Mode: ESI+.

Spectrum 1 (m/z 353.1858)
353.1869 = 100 <C21H25N2O3+ precursor>; 311.1399 = 12 <C18H19N2O3+ loss of C3H6>; 325.1910 = 11 <C20H25N2O2+ loss of CO>;
97.0647 = 7 <C6H9O+>; 310.1693 = 7 <C19H22N2O2+•>; 283.1438 = 6 <C17H19N2O2+ loss of C4H6O>;
298.1797 = 6 <C19H24NO2+ loss of C2HNO>; 99.0444 = 5 <C5H7O2+>; 268.1218 = 5 <C16H16N2O2+•>;
308.1665 = 5; 81.9855 = 4
Assignment: Ion C21H25N2O3+, likely [M+H]+ of C21H24N2O3; structure open. It comes off at 259 s.

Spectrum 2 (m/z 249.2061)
59.0497 = 100 <C3H7O+>; 57.0705 = 17 <C4H9+>; 164.9207 = 8;
123.0804 = 4; 206.1182 = 4; 111.0439 = 3;
204.1391 = 3; 216.2447 = 3; 115.1123 = 3;
99.0442 = 3; 97.0651 = 3; 169.0852 = 2;
51.9188 = 2
Assignment: Ion C13H29O4+, likely [M+H]+ of C13H28O4; structure open. Likely class: Organooxygen compounds. It comes off at 259 s.
Possible structures for C13H28O4 [M+H]+ (probability): Tri(propylene glycol) butyl ether, CCCCOCC(C)OCC(C)OCC(C)O 0.11; 2-[2-(2-butoxypropoxy)propoxy]propan-1-ol, CCCCOC(C)COC(C)COC(C)CO 0.04; 3-[3-(3-butoxypropoxy)propoxy]propan-1-ol, CCCCOCCCOCCCOCCCO 0.03; none of these 0.82

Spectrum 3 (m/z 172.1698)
172.1700 = 100 <C10H22NO+ precursor>; 130.1596 = 13 <C8H20N+ loss of C2H2O>; 116.1073 = 13 <C6H14NO+ loss of C4H8>;
100.1122 = 9 <C6H14N+ loss of C4H8O>; 60.0449 = 2 <C2H6NO+>; 111.0807 = 2;
57.0705 = 1 <C4H9+>; 89.0710 = 1; 55.0548 = 1 <C4H7+>;
83.0857 = 1 <C6H11+ loss of C4H11NO>; 125.0968 = 1; 74.0969 = 1 <C4H12N+ loss of C6H10O>;
128.1439 = 1 <C8H18N+ loss of C2H4O>; 101.1158 = 1; 109.1016 = 1 <C8H13+ loss of C2H9NO>;
85.0650 = 1 <C5H9O+ loss of C5H13N>; 112.0837 = 1; 114.1191 = 1;
131.9303 = 1
Assignment: Ion C10H22NO+, likely [M+H]+ of C10H21NO; structure open. Likely class: Carboxylic acids and derivatives. It comes off at 262 s.
Possible structures for C10H21NO [M+H]+ (probability): N,N-Dibutylacetamide, CCCCN(CCCC)C(C)=O 0.37; N-octylacetamide, CCCCCCCCNC(C)=O 0.09; none of these 0.54

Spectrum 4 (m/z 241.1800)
107.0857 = 100 <C8H11+>; 123.1171 = 77 <C9H15+>; 123.0808 = 56;
165.1278 = 55 <C11H17O+ loss of C3H8O2>; 125.0964 = 54 <C8H13O+>; 121.1014 = 45 <C9H13+>;
147.1173 = 38 <C11H15+ loss of C3H10O3>; 95.0856 = 30 <C7H11+>; 119.0858 = 25 <C9H11+>;
109.1015 = 20 <C8H13+>; 187.1485 = 20 <C14H19+ loss of 3 H2O>; 73.0401 = 18;
149.1329 = 17 <C11H17+ loss of C3H8O3>; 81.0701 = 16 <C6H9+>; 101.0598 = 14 <C5H9O2+>;
59.0497 = 13 <C3H7O+>; 183.1380 = 13 <C11H19O2+ loss of C3H6O>; 85.0649 = 13 <C5H9O+>;
135.1170 = 13 <C10H15+>; 195.1382 = 13 <C12H19O2+ loss of C2H6O>; 99.0806 = 12 <C6H11O+>;
137.0961 = 12 <C9H13O+>
Assignment: Composition C14H25O3+; not identified further. It comes off at 266 s.

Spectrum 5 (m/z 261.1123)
219.0655 = 100 <C12H11O4+ loss of C3H6>; 233.1177 = 62 <C14H17O3+ loss of CO>; 165.0550 = 14 <C9H9O3+ loss of C6H8O>;
215.1074 = 12 <C14H15O2+ loss of CH2O2>; 175.0755 = 12 <C11H11O2+ loss of C4H6O2>; 191.0709 = 11 <C11H11O3+ loss of C4H6O>;
261.1115 = 11 <C15H17O4+ precursor>; 243.1014 = 9 <C15H15O3+ loss of H2O>; 220.0687 = 8;
169.0858 = 8 <C9H13O3+ loss of C6H4O>; 219.1016 = 7 <C13H15O3+ loss of C2H2O>; 123.0808 = 7;
217.1228 = 7 <C14H17O2+ loss of CO2>; 202.0989 = 6; 234.1205 = 5;
189.0914 = 5 <C12H13O2+ loss of C3H4O2>; 188.0844 = 5; 137.0600 = 4 <C8H9O2+>;
113.0600 = 4 <C6H9O2+>; 151.0762 = 4 <C9H11O2+>; 111.0443 = 4 <C6H7O2+>;
189.1274 = 4 <C13H17O+ loss of C2O3>
Assignment: Composition C15H17O4+; not identified further. It comes off at 266 s.

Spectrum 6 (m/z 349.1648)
219.0653 = 100 <C12H11O4+>; 233.1174 = 70 <C14H17O3+>; 261.1129 = 28 <C15H17O4+ loss of C4H8O2>;
215.1062 = 18 <C14H15O2+>; 243.1017 = 13 <C15H15O3+>; 175.0758 = 11 <C11H11O2+>;
123.0805 = 10; 113.0599 = 10 <C6H9O2+>; 97.0650 = 10 <C6H9O+>;
165.0551 = 9 <C9H9O3+>; 169.0862 = 8 <C9H13O3+>; 101.0595 = 8 <C5H9O2+>;
220.0691 = 7; 217.1215 = 7; 109.0649 = 7 <C7H9O+>;
191.0706 = 5 <C11H11O3+>; 219.0995 = 5; 189.0907 = 5 <C12H13O2+>;
202.1004 = 5; 234.1209 = 4; 103.8924 = 4;
69.0337 = 4
Assignment: Composition C19H25O6+; not identified further. It comes off at 267 s.

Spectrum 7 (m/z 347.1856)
141.0550 = 100 <C7H9O3+>; 287.1277 = 44 <C17H19O4+ loss of C3H8O>; 137.0966 = 30 <C9H13O+>;
113.0601 = 30 <C6H9O2+>; 165.0914 = 27 <C10H13O2+>; 259.1332 = 16 <C16H19O3+ loss of C4H8O2>;
109.1014 = 10 <C8H13+>; 151.0393 = 8 <C8H7O3+>; 269.1171 = 7 <C17H17O3+ loss of C3H10O2>;
123.0437 = 6 <C7H7O2+>; 229.0860 = 6 <C14H13O3+>; 183.1017 = 6 <C10H15O3+>;
288.1309 = 6; 245.0806 = 6 <C14H13O4+>; 123.0807 = 5;
125.0600 = 5 <C7H9O2+>; 163.0749 = 5 <C10H11O2+>; 99.0439 = 4 <C5H7O2+>;
166.0983 = 4; 97.0653 = 4 <C6H9O+>; 231.1020 = 4;
147.0810 = 3
Assignment: Composition C20H27O5+; not identified further. It comes off at 272 s.

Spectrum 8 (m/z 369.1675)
369.1672 = 100 <C20H26NaO5+ precursor>; 204.0761 = 74 <C10H13NaO3+•>; 188.0814 = 37 <C10H13NaO2+•>;
205.0815 = 34; 161.0215 = 19 <C7H6NaO3+>; 189.0528 = 10 <C9H10NaO3+>;
189.0850 = 10; 203.0684 = 9 <C10H12NaO3+>; 163.0356 = 8;
206.0872 = 6; 148.0866 = 5; 147.8747 = 4;
149.8969 = 4; 251.0095 = 4; 319.0471 = 3;
149.0923 = 3; 152.0536 = 3; 64.9723 = 3;
324.7313 = 3
Assignment: Composition C20H26NaO5+; not identified further. Another ion of the same compound would help confirm this. It comes off at 273 s.

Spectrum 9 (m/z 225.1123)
165.0913 = 100 <C10H13O2+ loss of C2H4O2>; 225.1127 = 98 <C12H17O4+ precursor>; 137.0966 = 52 <C9H13O+ loss of C3H4O3>;
210.0895 = 35 <C11H14O4+•>; 197.1179 = 31 <C11H17O3+ loss of CO>; 105.0701 = 14 <C8H9+>;
149.1328 = 12; 133.0651 = 11 <C9H9O+ loss of C3H8O3>; 176.0838 = 11 <C11H12O2+•>;
195.0652 = 11 <C10H11O4+ loss of C2H6>; 179.1073 = 10 <C11H15O2+ loss of CH2O2>; 168.0787 = 9;
101.9503 = 9; 164.0834 = 9; 109.1014 = 9 <C8H13+>;
123.0810 = 8; 160.9873 = 8; 165.0553 = 8 <C9H9O3+ loss of C3H8O>;
93.0700 = 8 <C7H9+>; 193.0871 = 8 <C11H13O3+ loss of CH4O>; 151.0757 = 8 <C9H11O2+ loss of C3H6O2>;
147.0811 = 8 <C10H11O+ loss of C2H6O3>
Assignment: Ion C12H17O4+, likely [M+H]+ of C12H16O4; structure open. It comes off at 273 s.
Possible structures for C12H16O4 [M+H]+ (probability): COC1=C(C)C(=O)C(OC)=C(C(C)C)C1=O 0.18; COC1=C(OC)C(=O)C(C(C)C)=C(C)C1=O 0.05; none of these 0.77

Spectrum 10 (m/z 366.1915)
233.1174 = 100 <C14H17O3+>; 219.0654 = 32 <C12H11O4+>; 147.0806 = 25 <C10H11O+>;
189.1279 = 21 <C13H17O+>; 261.1125 = 12 <C15H17O4+>; 234.1206 = 8;
163.0752 = 7 <C10H11O2+>; 161.0963 = 6 <C11H13O+>; 191.0709 = 6 <C11H11O3+>;
205.1224 = 5 <C13H17O2+>; 123.0808 = 5; 71.0495 = 5 <C4H7O+>;
121.0650 = 5 <C8H9O+>; 97.0649 = 4; 125.0601 = 3;
119.0858 = 3; 219.1011 = 3; 215.1071 = 3;
279.1235 = 3; 243.1025 = 3; 262.1187 = 3;
111.0438 = 2
Assignment: Ion C19H28NO6+, likely [M+NH4]+ of C19H24O6; structure open. It comes off at 278 s.

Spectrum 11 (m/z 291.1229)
217.1227 = 100 <C14H17O2+ loss of C2H2O3>; 169.0862 = 40 <C9H13O3+>; 245.1179 = 14 <C15H17O3+ loss of CH2O2>;
97.0650 = 13 <C6H9O+>; 203.0714 = 13 <C12H11O3+ loss of C4H8O2>; 123.0809 = 12;
127.0755 = 11 <C7H11O2+>; 273.1123 = 11 <C16H17O4+ loss of H2O>; 121.1011 = 10 <C9H13+>;
101.0598 = 10 <C5H9O2+>; 109.0653 = 9 <C7H9O+>; 139.1124 = 9 <C9H15O+>;
202.0626 = 8; 291.1235 = 8 <C16H19O5+ precursor>; 167.1075 = 8 <C10H15O2+>;
175.0758 = 7 <C11H11O2+>; 231.0651 = 6 <C13H11O4+ loss of C3H8O>; 111.0444 = 6 <C6H7O2+>;
244.9619 = 6; 202.0998 = 6; 135.1167 = 6 <C10H15+>;
203.1085 = 6
Assignment: Composition C16H19O5+; not identified further. It comes off at 286 s.

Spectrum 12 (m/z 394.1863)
293.1019 = 100 <C15H17O6+>; 335.1119 = 20 <C17H19O7+ loss of C3H9N>; 377.1613 = 15 <C20H25O7+ loss of NH3>;
335.1503 = 12 <C18H23O6+ loss of C2H5NO>; 317.1388 = 10 <C18H21O5+ loss of C2H7NO2>; 275.0915 = 8 <C15H15O5+>;
97.0649 = 6 <C6H9O+>; 294.1060 = 6; 317.1030 = 5 <C17H17O6+ loss of C3H11NO>;
123.0809 = 4; 276.1002 = 4; 125.0600 = 4 <C7H9O2+>;
359.1498 = 4; 345.8096 = 4; 176.8553 = 3;
115.0760 = 3; 128.9420 = 3
Assignment: Ion C20H28NO7+, likely [M+NH4]+ of C20H24O7; structure open. It comes off at 288 s.

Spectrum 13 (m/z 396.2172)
396.2174 = 100 <C24H30NO4+ precursor>; 368.2227 = 57 <C23H30NO3+ loss of CO>; 354.1703 = 6 <C21H24NO4+ loss of C3H6>;
369.2253 = 6; 350.2122 = 4 <C23H28NO2+ loss of CH2O2>; 107.9665 = 4;
353.2003 = 4; 270.1504 = 3 <C17H20NO2+>; 294.1074 = 3;
176.8139 = 3; 97.0647 = 2 <C6H9O+>; 288.7820 = 2;
310.1770 = 2; 123.0810 = 2; 102.9124 = 2;
57.9796 = 2; 76.0181 = 2; 67.0249 = 2;
62.9249 = 2
Assignment: Composition C24H30NO4+; not identified further. It comes off at 289 s.

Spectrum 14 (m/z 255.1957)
121.1015 = 100 <C9H13+>; 123.0808 = 84; 139.1123 = 43 <C9H15O+>;
137.0967 = 43 <C9H13O+>; 95.0856 = 41 <C7H11+>; 191.1805 = 41 <C14H23+ loss of CH2O2 + H2O>;
99.0806 = 38 <C6H11O+>; 109.1014 = 36 <C8H13+>; 107.0857 = 30 <C8H11+>;
97.0649 = 29 <C6H9O+>; 237.1851 = 27 <C15H25O2+ loss of H2O>; 111.0444 = 23;
219.1745 = 22 <C15H23O+ loss of 2 H2O>; 135.1171 = 21 <C10H15+>; 159.1169 = 19 <C12H15+ loss of C3H12O3>;
85.0650 = 16 <C5H9O+>; 179.1060 = 16; 69.0703 = 16 <C5H9+>;
161.1330 = 14 <C12H17+ loss of C3H10O3>; 179.1436 = 14 <C12H19O+ loss of C3H8O2>; 107.9666 = 14;
83.0858 = 13 <C6H11+>
Assignment: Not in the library, but it fragments like 1-methyl-4-(6-methylhept-5-en-2-yl)-2,3-dioxabicyclo[2.2.2]oct-5-ene (CC(C)=CCCC(C)C12C=CC(C)(CC1)OO2) offset by +18.0106 = +H2O. Ion formula C15H27O3+. The scaffold is a hypothesis. It comes off at 289 s.

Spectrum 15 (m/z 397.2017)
379.1910 = 100 <C24H27O4+ loss of H2O>; 337.1446 = 28 <C21H21O4+ loss of C3H8O>; 295.0978 = 16 <C18H15O4+>;
380.1947 = 14; 107.9670 = 13; 341.1742 = 10 <C21H25O4+ loss of C3H4O>;
267.1382 = 9 <C18H19O2+>; 209.0786 = 8; 336.1366 = 8;
127.0392 = 6 <C6H7O3+>; 97.0649 = 6 <C6H9O+>; 309.1466 = 6;
155.0707 = 5 <C8H11O3+>; 271.0974 = 5 <C16H15O4+>; 295.1296 = 5;
123.0418 = 4; 99.0445 = 4 <C5H7O2+>; 338.1492 = 4;
354.4338 = 4; 317.7997 = 4; 296.8413 = 4;
308.0976 = 4
Assignment: Tentative composition C24H29O5+. It comes off at 297 s.

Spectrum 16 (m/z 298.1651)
163.0755 = 100 <C10H11O2+>; 101.0599 = 45 <C5H9O2+>; 105.0337 = 31 <C7H5O+>;
106.0652 = 7; 164.0792 = 6; 123.0805 = 2
Assignment: Composition C15H24NO5+; not identified further. It comes off at 299 s.

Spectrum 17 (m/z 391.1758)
261.1123 = 100 <C15H17O4+>; 289.1075 = 43 <C16H17O5+>; 149.0236 = 43 <C8H5O3+>;
262.1171 = 8; 97.0650 = 7 <C6H9O+>; 99.0443 = 6 <C5H7O2+>;
123.0807 = 5; 71.0859 = 5 <C5H11+>; 74.0967 = 5;
107.9668 = 5; 113.0604 = 4 <C6H9O2+>; 57.0704 = 4 <C4H9+>;
115.0753 = 4 <C6H11O2+>; 169.0855 = 4; 109.1011 = 3;
101.0599 = 3; 111.0807 = 3; 71.0497 = 3;
121.1014 = 2; 321.1340 = 2; 105.0699 = 2;
141.0919 = 2
Assignment: Ion C21H27O7+, likely [M+H]+ of C21H26O7; structure open. It comes off at 307 s.

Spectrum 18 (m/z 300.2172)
195.1386 = 100 <C12H19O2+>; 283.1904 = 26 <C16H27O4+ loss of NH3>; 215.1070 = 24;
216.1102 = 11; 135.0806 = 8 <C9H11O+>; 193.1597 = 8 <C13H21O+>;
109.1013 = 8 <C8H13+>; 257.1536 = 8; 196.1423 = 8;
137.0960 = 7 <C9H13O+>; 151.1483 = 7 <C11H19+>; 237.1485 = 7 <C14H21O3+ loss of C2H9NO>;
89.0599 = 5; 265.2168 = 5; 95.0859 = 5 <C7H11+>;
97.0648 = 5 <C6H9O+>; 123.0804 = 5; 149.1326 = 4 <C11H17+>;
135.1173 = 4 <C10H15+>; 209.1179 = 4; 111.0441 = 4;
139.0757 = 3
Assignment: Ion C16H30NO4+, likely [M+NH4]+ of C16H26O4; structure open. It comes off at 330 s.

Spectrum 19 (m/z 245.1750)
125.0965 = 100 <C8H13O+>; 97.1014 = 71 <C7H13+>; 135.0808 = 35;
107.0856 = 33 <C8H11+>; 153.0914 = 25; 217.1440 = 23 <C11H21O4+ loss of C2H4>;
169.0859 = 21; 83.0858 = 15 <C6H11+>; 171.1381 = 13 <C10H19O2+ loss of C3H6O2>;
109.0651 = 12 <C7H9O+>; 93.0702 = 9 <C7H9+>; 81.0703 = 8 <C6H9+>;
67.0547 = 8 <C5H7+>; 121.1015 = 8 <C9H13+>; 171.1023 = 6 <C9H15O3+ loss of C4H10O>;
69.0704 = 5 <C5H9+>; 111.0805 = 5 <C7H11O+>; 109.1018 = 4 <C8H13+>;
55.0547 = 4 <C4H7+>; 95.0864 = 4 <C7H11+>; 69.0340 = 4 <C4H5O+>;
84.8707 = 4
Assignment: Ion C13H25O4+, likely [M+H]+ of C13H24O4; structure open. It comes off at 332 s.

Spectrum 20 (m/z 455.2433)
412.1885 = 100 <C24H28O6+•>; 437.2318 = 46 <C27H33O5+ loss of H2O>; 395.2241 = 42 <C25H31O4+ loss of C2H4O2>;
367.1909 = 36 <C23H27O4+ loss of C4H8O2>; 455.2419 = 17 <C27H35O6+ precursor>; 349.2158 = 16 <C24H29O2+>;
325.1793 = 14 <C21H25O3+>; 413.1920 = 13; 409.2399 = 12 <C26H33O4+ loss of CH2O2>;
353.1770 = 12; 396.2260 = 10; 438.2339 = 10;
307.1698 = 8 <C21H23O2+>; 367.2314 = 7; 92.0270 = 7;
334.1798 = 6; 109.1009 = 6 <C8H13+>; 282.2797 = 6;
99.0440 = 6 <C5H7O2+>; 58.9601 = 4
Assignment: Composition C27H35O6+; not identified further. It comes off at 332 s.

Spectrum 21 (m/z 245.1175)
245.1175 = 100 <C15H17O3+ precursor>; 217.1224 = 28 <C14H17O2+ loss of CO>; 169.0862 = 11 <C9H13O3+ loss of C6H4>;
217.0865 = 8 <C13H13O3+ loss of C2H4>; 109.0649 = 7 <C7H9O+>; 227.1067 = 7 <C15H15O2+ loss of H2O>;
123.0808 = 6; 199.1120 = 6 <C14H15O+ loss of CH2O2>; 121.1013 = 4 <C9H13+>;
95.0855 = 3 <C7H11+>; 208.1704 = 3; 81.0701 = 3 <C6H9+>;
226.1816 = 3; 109.1014 = 3 <C8H13+>; 212.0835 = 3;
180.1742 = 2; 167.1070 = 2; 83.0858 = 2 <C6H11+>;
101.0598 = 2 <C5H9O2+>; 125.0969 = 2 <C8H13O+>; 218.1253 = 2;
221.0970 = 2
Assignment: Composition C15H17O3+; not identified further. It comes off at 335 s.

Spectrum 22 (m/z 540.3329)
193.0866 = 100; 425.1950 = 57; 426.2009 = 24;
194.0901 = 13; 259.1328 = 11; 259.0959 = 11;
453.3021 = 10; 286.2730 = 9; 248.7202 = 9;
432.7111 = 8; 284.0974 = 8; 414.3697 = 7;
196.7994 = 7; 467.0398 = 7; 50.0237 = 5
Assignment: Unknown. It comes off at 348 s.

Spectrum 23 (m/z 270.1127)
270.1128 = 100 <C16H16NO3+ precursor>; 242.1178 = 17 <C15H16NO2+ loss of CO>; 109.1015 = 13;
255.0888 = 9 <C15H13NO3+•>; 69.0702 = 6 <C5H9+>; 123.1173 = 5;
252.1005 = 5; 81.0700 = 4 <C6H9+>; 95.0857 = 4 <C7H11+>;
149.1328 = 4; 121.1014 = 4; 227.0940 = 3 <C14H13NO2+•>;
224.1082 = 3 <C15H14NO+ loss of CH2O2>; 242.0807 = 3 <C14H12NO3+ loss of C2H4>; 163.1481 = 3;
177.1636 = 2; 191.2272 = 2; 94.0524 = 2;
137.1327 = 2; 226.9868 = 2
Assignment: Ion C16H16NO3+, likely [M+H]+ of C16H15NO3; structure open. It comes off at 367 s.

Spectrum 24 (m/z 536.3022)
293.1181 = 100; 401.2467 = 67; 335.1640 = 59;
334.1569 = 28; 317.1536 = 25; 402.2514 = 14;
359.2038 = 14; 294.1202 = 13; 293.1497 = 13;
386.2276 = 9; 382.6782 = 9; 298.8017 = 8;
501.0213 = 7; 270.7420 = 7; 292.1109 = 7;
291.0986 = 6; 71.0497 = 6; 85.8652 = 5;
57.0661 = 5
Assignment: No confident match or formula. It comes off at 369 s.

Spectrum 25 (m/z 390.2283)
177.0916 = 100 <C11H13O2+>; 135.0444 = 18 <C8H7O2+>; 149.0235 = 14 <C8H5O3+>;
169.0860 = 11 <C9H13O3+>; 303.1229 = 9 <C17H19O5+ loss of C5H13N>; 149.0963 = 8 <C10H13O+>;
97.0651 = 7 <C6H9O+>; 345.1710 = 6 <C20H25O5+ loss of C2H7N>; 123.0807 = 6;
121.1011 = 6 <C9H13+>; 109.0648 = 5 <C7H9O+>; 94.9886 = 4
Assignment: Tentative composition C22H32NO5+. It comes off at 376 s.

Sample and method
Organism or sample type: Homo sapiens
Instrument: Q Exactive
Preparation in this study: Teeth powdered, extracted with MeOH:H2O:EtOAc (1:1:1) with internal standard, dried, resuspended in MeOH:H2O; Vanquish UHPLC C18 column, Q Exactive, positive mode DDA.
Material: tooth crown (enamel and dentin)
Treatment: peroxymonosulfate bleaching
Method: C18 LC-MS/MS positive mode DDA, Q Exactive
Project: phase 3 300 human teeth samples
Accession: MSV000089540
